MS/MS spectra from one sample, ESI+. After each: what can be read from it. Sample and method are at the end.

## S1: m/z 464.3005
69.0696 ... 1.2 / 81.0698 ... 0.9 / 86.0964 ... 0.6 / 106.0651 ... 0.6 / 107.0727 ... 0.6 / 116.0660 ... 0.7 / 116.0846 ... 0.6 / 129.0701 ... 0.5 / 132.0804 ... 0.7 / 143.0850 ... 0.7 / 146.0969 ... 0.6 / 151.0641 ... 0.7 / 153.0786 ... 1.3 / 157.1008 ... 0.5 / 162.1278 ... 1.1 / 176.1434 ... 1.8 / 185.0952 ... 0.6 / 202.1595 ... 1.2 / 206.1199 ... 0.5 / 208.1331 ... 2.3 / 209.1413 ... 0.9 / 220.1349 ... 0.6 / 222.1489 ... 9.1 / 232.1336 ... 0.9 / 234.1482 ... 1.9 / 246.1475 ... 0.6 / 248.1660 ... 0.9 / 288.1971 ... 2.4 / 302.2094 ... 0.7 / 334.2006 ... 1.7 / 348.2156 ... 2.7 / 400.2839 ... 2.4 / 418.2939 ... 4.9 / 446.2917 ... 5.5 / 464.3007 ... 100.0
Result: Ion formula C26H42NO6+; adduct and structure open. Retention time: 9.9 min. Energy setting: 32.
Peak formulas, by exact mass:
464.3007 C26H42NO6+ (precursor)
446.2917 C26H40NO5+ loss of H2O
418.2939 C25H40NO4+ loss of CH2O2
400.2839 C25H38NO3+ loss of CH2O2 + H2O
334.2006 C19H28NO4+
288.1971 C18H26NO2+
234.1482 C14H20NO2+
232.1336 C14H18NO2+
222.1489 C13H20NO2+
208.1331 C12H18NO2+
202.1595 C14H20N+
176.1434 C12H18N+
162.1278 C11H16N+
157.1008 C12H13+
153.0786 C8H11NO2+•
146.0969 C10H12N+
143.0850 C11H11+
132.0804 C9H10N+
129.0701 C10H9+
106.0651 C7H8N+
86.0964 C5H12N+
81.0698 C6H9+
69.0696 C5H9+

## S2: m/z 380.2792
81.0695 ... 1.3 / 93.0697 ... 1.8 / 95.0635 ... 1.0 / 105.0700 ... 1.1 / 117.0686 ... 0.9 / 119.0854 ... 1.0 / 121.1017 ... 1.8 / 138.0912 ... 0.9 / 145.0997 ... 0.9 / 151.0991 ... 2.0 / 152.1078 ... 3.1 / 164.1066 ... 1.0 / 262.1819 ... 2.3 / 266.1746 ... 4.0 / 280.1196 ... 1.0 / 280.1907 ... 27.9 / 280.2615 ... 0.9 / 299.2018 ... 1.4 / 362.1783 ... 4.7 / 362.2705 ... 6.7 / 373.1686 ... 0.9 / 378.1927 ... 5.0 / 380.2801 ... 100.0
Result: Ion formula C22H38NO4+; adduct and structure open. Retention time: 9.9 min. Energy setting: 32.
Peak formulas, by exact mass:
380.2801 C22H38NO4+ (precursor)
362.2705 C22H36NO3+ loss of H2O
299.2018 C20H27O2+ loss of C2H11NO2
280.1907 C16H26NO3+
266.1746 C15H24NO3+
152.1078 C9H14NO+
121.1017 C9H13+
105.0700 C8H9+
93.0697 C7H9+
81.0695 C6H9+

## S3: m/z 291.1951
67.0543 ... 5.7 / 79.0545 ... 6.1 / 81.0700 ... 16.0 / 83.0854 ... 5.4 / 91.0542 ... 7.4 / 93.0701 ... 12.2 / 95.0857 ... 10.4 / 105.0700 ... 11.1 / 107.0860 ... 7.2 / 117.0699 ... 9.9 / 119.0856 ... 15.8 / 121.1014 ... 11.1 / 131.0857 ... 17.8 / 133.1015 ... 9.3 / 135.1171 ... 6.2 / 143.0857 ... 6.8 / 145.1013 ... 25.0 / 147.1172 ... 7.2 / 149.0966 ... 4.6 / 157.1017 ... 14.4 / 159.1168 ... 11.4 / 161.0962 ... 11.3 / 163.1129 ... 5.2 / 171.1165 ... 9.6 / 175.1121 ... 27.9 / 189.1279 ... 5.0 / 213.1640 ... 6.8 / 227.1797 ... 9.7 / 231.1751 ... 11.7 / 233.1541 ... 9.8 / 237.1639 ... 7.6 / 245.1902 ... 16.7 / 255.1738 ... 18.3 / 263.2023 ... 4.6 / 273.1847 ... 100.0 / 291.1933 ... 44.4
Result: Ion formula C18H27O3+; adduct and structure open. Retention time: 9.9 min. Energy setting: 32.
Peak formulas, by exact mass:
291.1933 C18H27O3+ (precursor)
273.1847 C18H25O2+ loss of H2O
255.1738 C18H23O+ loss of 2 H2O
245.1902 C17H25O+ loss of CH2O2
237.1639 C18H21+ loss of 3 H2O
233.1541 C15H21O2+ loss of C3H6O
231.1751 C16H23O+ loss of C2H4O2
227.1797 C17H23+ loss of CH2O2 + H2O
213.1640 C16H21+ loss of C2H6O3
189.1279 C13H17O+
175.1121 C12H15O+
171.1165 C13H15+
161.0962 C11H13O+
159.1168 C12H15+
157.1017 C12H13+
149.0966 C10H13O+
147.1172 C11H15+
145.1013 C11H13+
143.0857 C11H11+
135.1171 C10H15+
133.1015 C10H13+
131.0857 C10H11+
121.1014 C9H13+
119.0856 C9H11+
117.0699 C9H9+
107.0860 C8H11+
105.0700 C8H9+
95.0857 C7H11+
93.0701 C7H9+
91.0542 C7H7+
83.0854 C6H11+
81.0700 C6H9+
79.0545 C6H7+
67.0543 C5H7+

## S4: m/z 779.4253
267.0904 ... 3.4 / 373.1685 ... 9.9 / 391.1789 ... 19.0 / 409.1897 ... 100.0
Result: Not annotated. Retention time: 9.9 min. Energy setting: 32.

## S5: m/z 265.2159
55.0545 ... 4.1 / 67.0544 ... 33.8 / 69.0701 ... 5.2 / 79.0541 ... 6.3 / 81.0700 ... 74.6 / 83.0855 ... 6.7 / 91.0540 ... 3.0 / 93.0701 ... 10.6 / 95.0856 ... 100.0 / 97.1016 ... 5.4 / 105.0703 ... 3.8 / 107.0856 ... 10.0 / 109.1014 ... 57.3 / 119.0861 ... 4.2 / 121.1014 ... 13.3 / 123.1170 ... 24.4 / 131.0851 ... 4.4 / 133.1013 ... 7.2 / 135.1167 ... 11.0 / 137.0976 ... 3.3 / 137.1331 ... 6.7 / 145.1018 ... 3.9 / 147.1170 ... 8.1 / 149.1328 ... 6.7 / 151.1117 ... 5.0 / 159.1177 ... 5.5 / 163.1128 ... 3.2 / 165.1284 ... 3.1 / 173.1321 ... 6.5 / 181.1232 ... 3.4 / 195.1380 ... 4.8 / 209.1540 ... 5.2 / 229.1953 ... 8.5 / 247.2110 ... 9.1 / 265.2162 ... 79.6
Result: Ion formula C17H29O2+; adduct and structure open. Retention time: 9.9 min. Energy setting: 32.
Peak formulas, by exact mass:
265.2162 C17H29O2+ (precursor)
229.1953 C17H25+ loss of 2 H2O
209.1540 C13H21O2+ loss of C4H8
195.1380 C12H19O2+ loss of C5H10
151.1117 C10H15O+
149.1328 C11H17+
147.1170 C11H15+
137.1331 C10H17+
135.1167 C10H15+
133.1013 C10H13+
131.0851 C10H11+
123.1170 C9H15+
121.1014 C9H13+
119.0861 C9H11+
109.1014 C8H13+
107.0856 C8H11+
97.1016 C7H13+
95.0856 C7H11+
93.0701 C7H9+
83.0855 C6H11+
81.0700 C6H9+
79.0541 C6H7+
69.0701 C5H9+
67.0544 C5H7+
55.0545 C4H7+

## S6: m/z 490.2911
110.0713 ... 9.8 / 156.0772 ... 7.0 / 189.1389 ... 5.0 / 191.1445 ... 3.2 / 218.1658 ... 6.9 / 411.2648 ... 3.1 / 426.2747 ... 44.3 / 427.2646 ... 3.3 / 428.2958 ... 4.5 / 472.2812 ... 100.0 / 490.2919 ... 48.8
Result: Likely formula C26H39N3O6 ([M+H]+, ion C26H40N3O6+). Retention time: 10.0 min. Energy setting: 32.
Peak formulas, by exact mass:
490.2919 C26H40N3O6+ (precursor)
472.2812 C26H38N3O5+ loss of H2O
426.2747 C25H36N3O3+ loss of CH2O2 + H2O
218.1658 C13H20N3+
189.1389 C12H17N2+
156.0772 C6H10N3O2+
110.0713 C5H8N3+

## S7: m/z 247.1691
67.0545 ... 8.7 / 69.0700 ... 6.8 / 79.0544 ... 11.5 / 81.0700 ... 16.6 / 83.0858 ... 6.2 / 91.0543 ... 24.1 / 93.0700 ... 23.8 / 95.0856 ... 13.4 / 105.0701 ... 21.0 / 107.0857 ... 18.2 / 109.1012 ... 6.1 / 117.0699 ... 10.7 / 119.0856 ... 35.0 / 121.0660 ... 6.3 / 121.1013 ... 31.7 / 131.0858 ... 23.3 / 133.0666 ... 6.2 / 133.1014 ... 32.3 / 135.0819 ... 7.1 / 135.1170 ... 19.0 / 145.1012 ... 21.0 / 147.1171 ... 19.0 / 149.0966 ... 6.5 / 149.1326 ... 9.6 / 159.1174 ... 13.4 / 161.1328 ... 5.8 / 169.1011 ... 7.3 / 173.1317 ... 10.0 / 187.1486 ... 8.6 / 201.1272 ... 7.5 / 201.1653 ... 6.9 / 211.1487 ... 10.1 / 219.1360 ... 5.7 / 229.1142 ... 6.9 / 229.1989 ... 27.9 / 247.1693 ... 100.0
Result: Ion formula C16H23O2+; adduct and structure open. Retention time: 10.0 min. Energy setting: 32.
Peak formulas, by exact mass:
247.1693 C16H23O2+ (precursor)
211.1487 C16H19+ loss of 2 H2O
201.1272 C14H17O+ loss of C2H6O
187.1486 C14H19+ loss of C2H4O2
173.1317 C13H17+ loss of C3H6O2
169.1011 C13H13+ loss of C3H10O2
161.1328 C12H17+ loss of C4H6O2
159.1174 C12H15+ loss of C4H8O2
149.1326 C11H17+ loss of C5H6O2
149.0966 C10H13O+ loss of C6H10O
147.1171 C11H15+
145.1012 C11H13+
135.1170 C10H15+
133.1014 C10H13+
131.0858 C10H11+
121.1013 C9H13+
119.0856 C9H11+
117.0699 C9H9+
109.1012 C8H13+
107.0857 C8H11+
105.0701 C8H9+
95.0856 C7H11+
93.0700 C7H9+
91.0543 C7H7+
83.0858 C6H11+
81.0700 C6H9+
79.0544 C6H7+
69.0700 C5H9+
67.0545 C5H7+

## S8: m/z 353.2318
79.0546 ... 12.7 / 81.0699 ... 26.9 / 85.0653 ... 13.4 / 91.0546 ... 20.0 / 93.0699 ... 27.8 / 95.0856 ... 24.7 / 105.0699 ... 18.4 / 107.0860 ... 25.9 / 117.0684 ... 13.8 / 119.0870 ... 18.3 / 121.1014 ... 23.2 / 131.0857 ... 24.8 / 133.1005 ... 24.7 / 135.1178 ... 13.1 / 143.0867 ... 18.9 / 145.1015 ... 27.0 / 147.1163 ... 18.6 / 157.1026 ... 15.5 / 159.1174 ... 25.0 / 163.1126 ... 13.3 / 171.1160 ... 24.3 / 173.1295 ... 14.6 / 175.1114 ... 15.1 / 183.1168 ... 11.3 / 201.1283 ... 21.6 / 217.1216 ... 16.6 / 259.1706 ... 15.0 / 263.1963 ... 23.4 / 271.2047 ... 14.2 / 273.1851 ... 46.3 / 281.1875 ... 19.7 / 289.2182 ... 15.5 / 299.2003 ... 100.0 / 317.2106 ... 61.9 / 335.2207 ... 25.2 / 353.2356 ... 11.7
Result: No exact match. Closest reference: 16,16-dimethyl Prostaglandin E1, CCCCC(C)(C)C(O)C=CC1C(O)CC(=O)C1CCCCCCC(=O)O ([M+H]+ 383.2792), shifted by -30.0470 (-C2H6). That gives C20H32O5 ([M+H]+). The scaffold is a hypothesis. Retention time: 10.0 min. Energy setting: 32.
Peak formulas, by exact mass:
353.2356 C20H33O5+ (precursor)
335.2207 C20H31O4+ loss of H2O
317.2106 C20H29O3+ loss of 2 H2O
299.2003 C20H27O2+ loss of 3 H2O
273.1851 C18H25O2+ loss of C2H8O3
183.1168 C14H15+
175.1114 C12H15O+
171.1160 C13H15+
159.1174 C12H15+
147.1163 C11H15+
145.1015 C11H13+
135.1178 C10H15+
133.1005 C10H13+
131.0857 C10H11+
121.1014 C9H13+
107.0860 C8H11+
105.0699 C8H9+
95.0856 C7H11+
93.0699 C7H9+
91.0546 C7H7+
81.0699 C6H9+
79.0546 C6H7+

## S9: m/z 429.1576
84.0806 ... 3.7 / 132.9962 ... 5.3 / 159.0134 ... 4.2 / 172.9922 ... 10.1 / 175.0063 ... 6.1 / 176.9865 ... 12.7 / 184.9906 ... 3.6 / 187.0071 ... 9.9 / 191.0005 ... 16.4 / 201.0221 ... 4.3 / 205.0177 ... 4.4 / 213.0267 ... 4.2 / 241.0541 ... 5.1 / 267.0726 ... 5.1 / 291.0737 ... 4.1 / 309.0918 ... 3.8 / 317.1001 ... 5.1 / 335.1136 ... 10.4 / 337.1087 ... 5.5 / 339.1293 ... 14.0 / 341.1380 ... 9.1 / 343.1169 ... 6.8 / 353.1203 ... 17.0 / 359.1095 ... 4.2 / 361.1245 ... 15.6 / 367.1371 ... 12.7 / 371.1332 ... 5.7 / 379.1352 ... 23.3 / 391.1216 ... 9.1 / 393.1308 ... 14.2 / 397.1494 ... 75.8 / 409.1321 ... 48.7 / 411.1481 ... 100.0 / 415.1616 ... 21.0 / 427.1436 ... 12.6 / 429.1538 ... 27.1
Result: Unassigned. Retention time: 10.0 min. Energy setting: 32.

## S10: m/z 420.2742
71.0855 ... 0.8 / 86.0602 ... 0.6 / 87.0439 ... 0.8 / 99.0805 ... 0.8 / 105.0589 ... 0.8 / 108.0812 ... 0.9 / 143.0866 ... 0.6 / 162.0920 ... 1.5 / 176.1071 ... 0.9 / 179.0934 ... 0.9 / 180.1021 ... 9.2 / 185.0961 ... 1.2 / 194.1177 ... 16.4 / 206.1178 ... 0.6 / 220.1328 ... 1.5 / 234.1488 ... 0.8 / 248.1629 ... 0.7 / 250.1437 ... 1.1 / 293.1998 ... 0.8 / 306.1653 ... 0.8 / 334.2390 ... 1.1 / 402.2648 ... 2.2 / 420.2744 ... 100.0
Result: Ion formula probably C24H38NO5+. Retention time: 10.0 min. Energy setting: 32.
Peak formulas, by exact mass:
420.2744 C24H38NO5+ (precursor)
402.2648 C24H36NO4+ loss of H2O
334.2390 C20H32NO3+ loss of C4H6O2
250.1437 C14H20NO3+
234.1488 C14H20NO2+
220.1328 C13H18NO2+
194.1177 C11H16NO2+
185.0961 C13H13O+
180.1021 C10H14NO2+
176.1071 C11H14NO+
162.0920 C10H12NO+
108.0812 C7H10N+
99.0805 C6H11O+
87.0439 C4H7O2+
71.0855 C5H11+

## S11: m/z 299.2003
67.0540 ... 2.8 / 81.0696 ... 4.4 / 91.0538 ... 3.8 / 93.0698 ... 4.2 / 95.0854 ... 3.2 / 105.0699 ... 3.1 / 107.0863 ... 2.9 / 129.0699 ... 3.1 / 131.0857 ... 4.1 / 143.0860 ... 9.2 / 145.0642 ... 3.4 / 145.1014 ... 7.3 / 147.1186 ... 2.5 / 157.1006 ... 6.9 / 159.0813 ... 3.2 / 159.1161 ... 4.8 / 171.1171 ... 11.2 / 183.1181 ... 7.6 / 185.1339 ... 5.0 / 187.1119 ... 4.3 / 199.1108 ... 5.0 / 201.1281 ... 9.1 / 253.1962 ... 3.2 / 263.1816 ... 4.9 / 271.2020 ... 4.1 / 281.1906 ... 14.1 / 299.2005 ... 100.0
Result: Ion formula C20H27O2+; adduct and structure open. Retention time: 10.0 min. Energy setting: 32.
Candidates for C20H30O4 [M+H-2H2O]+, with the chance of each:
0.12 Prostaglandin J2, CCCCCC(O)C=CC1C(=O)C=CC1CC=CCCCC(=O)O
0.88 other
Peak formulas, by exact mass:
299.2005 C20H27O2+ (precursor)
281.1906 C20H25O+ loss of H2O
253.1962 C19H25+ loss of CH2O2
201.1281 C14H17O+ loss of C6H10O
187.1119 C13H15O+
171.1171 C13H15+
159.1161 C12H15+
159.0813 C11H11O+
157.1006 C12H13+
145.1014 C11H13+
145.0642 C10H9O+
143.0860 C11H11+
131.0857 C10H11+
129.0699 C10H9+
107.0863 C8H11+
105.0699 C8H9+
95.0854 C7H11+
93.0698 C7H9+
91.0538 C7H7+
81.0696 C6H9+
67.0540 C5H7+

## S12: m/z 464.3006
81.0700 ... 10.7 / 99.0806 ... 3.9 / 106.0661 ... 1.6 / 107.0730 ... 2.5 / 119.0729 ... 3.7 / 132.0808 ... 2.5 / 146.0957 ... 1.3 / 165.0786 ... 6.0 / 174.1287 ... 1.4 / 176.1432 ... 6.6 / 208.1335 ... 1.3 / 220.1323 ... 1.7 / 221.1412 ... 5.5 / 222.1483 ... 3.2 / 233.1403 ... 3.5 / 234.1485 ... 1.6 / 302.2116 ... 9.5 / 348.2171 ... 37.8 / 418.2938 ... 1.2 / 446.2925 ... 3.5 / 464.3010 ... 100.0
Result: Ion formula C26H42NO6+; adduct and structure open. Retention time: 10.0 min. Energy setting: 32.
Peak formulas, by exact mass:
464.3010 C26H42NO6+ (precursor)
348.2171 C20H30NO4+
302.2116 C19H28NO2+
234.1485 C14H20NO2+
222.1483 C13H20NO2+
176.1432 C12H18N+
165.0786 C9H11NO2+•
132.0808 C9H10N+
106.0661 C7H8N+
99.0806 C6H11O+
81.0700 C6H9+

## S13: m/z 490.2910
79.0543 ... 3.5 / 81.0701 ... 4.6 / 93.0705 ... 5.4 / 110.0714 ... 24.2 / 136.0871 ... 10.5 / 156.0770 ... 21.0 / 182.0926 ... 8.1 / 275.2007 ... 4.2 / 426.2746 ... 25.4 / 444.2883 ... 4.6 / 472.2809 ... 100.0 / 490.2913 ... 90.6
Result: Ion formula C26H40N3O6+; adduct and structure open. Retention time: 10.0 min. Energy setting: 32.
Peak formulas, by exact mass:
490.2913 C26H40N3O6+ (precursor)
472.2809 C26H38N3O5+ loss of H2O
426.2746 C25H36N3O3+ loss of CH2O2 + H2O
275.2007 C18H27O2+
182.0926 C8H12N3O2+
156.0770 C6H10N3O2+
136.0871 C7H10N3+
110.0714 C5H8N3+
93.0705 C7H9+
81.0701 C6H9+

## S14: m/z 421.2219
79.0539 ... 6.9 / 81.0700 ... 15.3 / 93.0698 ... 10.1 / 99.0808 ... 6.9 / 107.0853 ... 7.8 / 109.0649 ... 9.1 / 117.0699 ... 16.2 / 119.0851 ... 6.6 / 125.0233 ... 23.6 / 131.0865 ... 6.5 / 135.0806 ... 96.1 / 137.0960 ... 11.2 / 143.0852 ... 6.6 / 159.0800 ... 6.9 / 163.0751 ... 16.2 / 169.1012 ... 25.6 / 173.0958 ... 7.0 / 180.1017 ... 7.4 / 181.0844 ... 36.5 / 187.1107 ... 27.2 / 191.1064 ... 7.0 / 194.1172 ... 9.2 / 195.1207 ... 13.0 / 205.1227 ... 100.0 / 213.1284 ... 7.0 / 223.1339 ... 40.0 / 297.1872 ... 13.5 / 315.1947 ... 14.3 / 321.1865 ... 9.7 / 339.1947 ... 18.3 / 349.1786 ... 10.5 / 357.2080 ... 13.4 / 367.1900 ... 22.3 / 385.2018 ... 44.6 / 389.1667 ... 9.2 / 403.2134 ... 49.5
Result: Ion formula C23H33O7+; adduct and structure open. Retention time: 10.0 min. Energy setting: 32.
Peak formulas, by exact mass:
385.2018 C23H29O5+ loss of 2 H2O
367.1900 C23H27O4+ loss of 3 H2O
339.1947 C22H27O3+ loss of CH6O4
315.1947 C20H27O3+
223.1339 C13H19O3+
213.1284 C15H17O+
205.1227 C13H17O2+
191.1064 C12H15O2+
173.0958 C12H13O+
169.1012 C13H13+
163.0751 C10H11O2+
159.0800 C11H11O+
143.0852 C11H11+
137.0960 C9H13O+
135.0806 C9H11O+
131.0865 C10H11+
125.0233 C6H5O3+
119.0851 C9H11+
117.0699 C9H9+
109.0649 C7H9O+
107.0853 C8H11+
99.0808 C6H11O+
93.0698 C7H9+
81.0700 C6H9+
79.0539 C6H7+

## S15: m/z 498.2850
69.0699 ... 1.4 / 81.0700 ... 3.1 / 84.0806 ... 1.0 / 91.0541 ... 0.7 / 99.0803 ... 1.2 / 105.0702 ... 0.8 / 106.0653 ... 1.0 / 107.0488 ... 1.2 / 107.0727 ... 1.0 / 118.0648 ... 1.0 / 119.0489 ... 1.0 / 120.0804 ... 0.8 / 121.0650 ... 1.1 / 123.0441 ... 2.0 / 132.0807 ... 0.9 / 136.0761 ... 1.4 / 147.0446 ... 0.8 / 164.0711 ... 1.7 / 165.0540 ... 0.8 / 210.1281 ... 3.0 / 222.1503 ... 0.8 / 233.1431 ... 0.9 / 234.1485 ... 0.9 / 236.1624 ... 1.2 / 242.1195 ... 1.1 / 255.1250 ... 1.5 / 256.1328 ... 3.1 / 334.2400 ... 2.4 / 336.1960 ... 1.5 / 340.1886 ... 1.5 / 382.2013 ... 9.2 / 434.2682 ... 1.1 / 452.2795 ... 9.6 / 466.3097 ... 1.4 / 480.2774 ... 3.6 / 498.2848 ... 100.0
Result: Ion formula C29H40NO6+; adduct and structure open. Retention time: 10.0 min. Energy setting: 32.
Peak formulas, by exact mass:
498.2848 C29H40NO6+ (precursor)
452.2795 C28H38NO4+ loss of CH2O2
434.2682 C28H36NO3+ loss of CH2O2 + H2O
382.2013 C23H28NO4+
340.1886 C18H28O6+•
336.1960 C22H26NO2+
256.1328 C16H18NO2+
255.1250 C16H17NO2+•
234.1485 C14H20NO2+
210.1281 C15H16N+
165.0540 C9H9O3+
164.0711 C9H10NO2+
147.0446 C9H7O2+
136.0761 C8H10NO+
132.0807 C9H10N+
123.0441 C7H7O2+
121.0650 C8H9O+
120.0804 C8H10N+
119.0489 C8H7O+
118.0648 C8H8N+
107.0727 C7H9N+•
107.0488 C7H7O+
106.0653 C7H8N+
105.0702 C8H9+
99.0803 C6H11O+
91.0541 C7H7+
84.0806 C5H10N+
81.0700 C6H9+
69.0699 C5H9+

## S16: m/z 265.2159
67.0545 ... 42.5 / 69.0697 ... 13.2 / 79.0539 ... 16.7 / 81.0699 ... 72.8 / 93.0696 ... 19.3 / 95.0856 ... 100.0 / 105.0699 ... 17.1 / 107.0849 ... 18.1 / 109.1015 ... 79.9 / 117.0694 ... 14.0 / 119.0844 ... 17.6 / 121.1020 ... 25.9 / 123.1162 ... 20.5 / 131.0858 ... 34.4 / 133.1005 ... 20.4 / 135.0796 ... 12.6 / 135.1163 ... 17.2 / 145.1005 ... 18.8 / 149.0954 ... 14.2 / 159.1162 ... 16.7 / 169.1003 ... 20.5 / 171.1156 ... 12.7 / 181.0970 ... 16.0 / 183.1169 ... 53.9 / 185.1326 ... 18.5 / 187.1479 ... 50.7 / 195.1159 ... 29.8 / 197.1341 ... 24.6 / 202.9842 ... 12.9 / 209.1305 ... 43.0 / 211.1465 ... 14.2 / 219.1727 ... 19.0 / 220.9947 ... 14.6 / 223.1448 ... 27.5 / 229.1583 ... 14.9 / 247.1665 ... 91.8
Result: Ion formula C17H29O2+; adduct and structure open. Retention time: 10.0 min. Energy setting: 32.
Peak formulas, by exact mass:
187.1479 C14H19+ loss of C3H10O2
185.1326 C14H17+ loss of C3H12O2
149.0954 C10H13O+
145.1005 C11H13+
135.1163 C10H15+
135.0796 C9H11O+
133.1005 C10H13+
131.0858 C10H11+
123.1162 C9H15+
121.1020 C9H13+
117.0694 C9H9+
109.1015 C8H13+
107.0849 C8H11+
105.0699 C8H9+
95.0856 C7H11+
93.0696 C7H9+
81.0699 C6H9+
79.0539 C6H7+
69.0697 C5H9+
67.0545 C5H7+

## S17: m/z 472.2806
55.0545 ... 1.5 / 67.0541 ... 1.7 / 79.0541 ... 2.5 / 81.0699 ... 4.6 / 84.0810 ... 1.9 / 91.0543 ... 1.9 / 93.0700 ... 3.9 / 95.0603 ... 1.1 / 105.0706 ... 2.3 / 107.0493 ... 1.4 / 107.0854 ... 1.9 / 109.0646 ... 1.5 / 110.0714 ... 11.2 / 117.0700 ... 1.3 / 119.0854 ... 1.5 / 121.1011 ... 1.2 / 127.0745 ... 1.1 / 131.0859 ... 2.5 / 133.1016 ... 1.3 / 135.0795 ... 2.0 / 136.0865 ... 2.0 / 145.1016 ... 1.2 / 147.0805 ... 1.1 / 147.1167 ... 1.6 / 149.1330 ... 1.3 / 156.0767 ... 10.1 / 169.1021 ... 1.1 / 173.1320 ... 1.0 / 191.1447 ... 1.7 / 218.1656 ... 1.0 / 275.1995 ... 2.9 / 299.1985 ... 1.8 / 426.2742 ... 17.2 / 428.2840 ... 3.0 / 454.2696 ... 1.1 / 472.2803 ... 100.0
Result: Ion formula probably C26H38N3O5+. Possibly an in-source product of S13. Retention time: 10.0 min. Energy setting: 32.
Peak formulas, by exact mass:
472.2803 C26H38N3O5+ (precursor)
454.2696 C26H36N3O4+ loss of H2O
426.2742 C25H36N3O3+ loss of CH2O2
299.1985 C18H25N3O+•
275.1995 C16H25N3O+•
218.1656 C13H20N3+
173.1320 C13H17+
169.1021 C13H13+
156.0767 C6H10N3O2+
149.1330 C11H17+
147.1167 C11H15+
147.0805 C10H11O+
145.1016 C11H13+
136.0865 C7H10N3+
135.0795 C7H9N3+•
133.1016 C10H13+
131.0859 C10H11+
121.1011 C9H13+
119.0854 C9H11+
117.0700 C9H9+
110.0714 C5H8N3+
109.0646 C7H9O+
107.0854 C8H11+
107.0493 C7H7O+
105.0706 C8H9+
95.0603 C5H7N2+
93.0700 C7H9+
91.0543 C7H7+
84.0810 C5H10N+
81.0699 C6H9+
79.0541 C6H7+
67.0541 C5H7+
55.0545 C4H7+

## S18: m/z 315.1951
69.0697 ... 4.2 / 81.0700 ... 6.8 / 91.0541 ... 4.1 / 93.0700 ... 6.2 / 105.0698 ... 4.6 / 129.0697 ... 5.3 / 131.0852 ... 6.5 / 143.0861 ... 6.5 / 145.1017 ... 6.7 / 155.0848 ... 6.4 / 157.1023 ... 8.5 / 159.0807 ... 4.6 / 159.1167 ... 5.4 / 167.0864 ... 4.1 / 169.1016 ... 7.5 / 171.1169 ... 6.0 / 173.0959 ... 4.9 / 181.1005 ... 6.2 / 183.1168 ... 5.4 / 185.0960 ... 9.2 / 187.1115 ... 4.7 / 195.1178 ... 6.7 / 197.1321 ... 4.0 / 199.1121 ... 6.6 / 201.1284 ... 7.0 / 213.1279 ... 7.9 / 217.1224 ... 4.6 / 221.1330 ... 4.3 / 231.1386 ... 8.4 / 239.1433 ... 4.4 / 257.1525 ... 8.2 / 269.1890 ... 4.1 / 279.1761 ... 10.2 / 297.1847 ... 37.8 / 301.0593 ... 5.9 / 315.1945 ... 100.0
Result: Ion formula C20H27O3+; adduct and structure open. Retention time: 10.0 min. Energy setting: 32.
Candidates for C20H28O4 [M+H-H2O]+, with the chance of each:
0.15 PGB3 (LMFA03010141), CCC=CCC(O)C=CC1=C(CC=CCCCC(=O)O)C(=O)CC1
0.85 other
Peak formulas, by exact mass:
315.1945 C20H27O3+ (precursor)
297.1847 C20H25O2+ loss of H2O
239.1433 C17H19O+ loss of C3H8O2
231.1386 C15H19O2+ loss of C5H8O
221.1330 C17H17+ loss of C3H10O3
217.1224 C14H17O2+ loss of C6H10O
213.1279 C15H17O+
201.1284 C14H17O+
199.1121 C14H15O+
197.1321 C15H17+
195.1178 C15H15+
187.1115 C13H15O+
185.0960 C13H13O+
183.1168 C14H15+
181.1005 C14H13+
173.0959 C12H13O+
171.1169 C13H15+
169.1016 C13H13+
167.0864 C13H11+
159.1167 C12H15+
159.0807 C11H11O+
155.0848 C12H11+
145.1017 C11H13+
143.0861 C11H11+
131.0852 C10H11+
129.0697 C10H9+
105.0698 C8H9+
93.0700 C7H9+
91.0541 C7H7+
81.0700 C6H9+
69.0697 C5H9+

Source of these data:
Species: Homo sapiens
Acquired on: Thermo Q Exactive HF-X Orbitrap
Material: seminal plasma
Clinical group: normal semen quality
Birth outcome: Live birth
Sample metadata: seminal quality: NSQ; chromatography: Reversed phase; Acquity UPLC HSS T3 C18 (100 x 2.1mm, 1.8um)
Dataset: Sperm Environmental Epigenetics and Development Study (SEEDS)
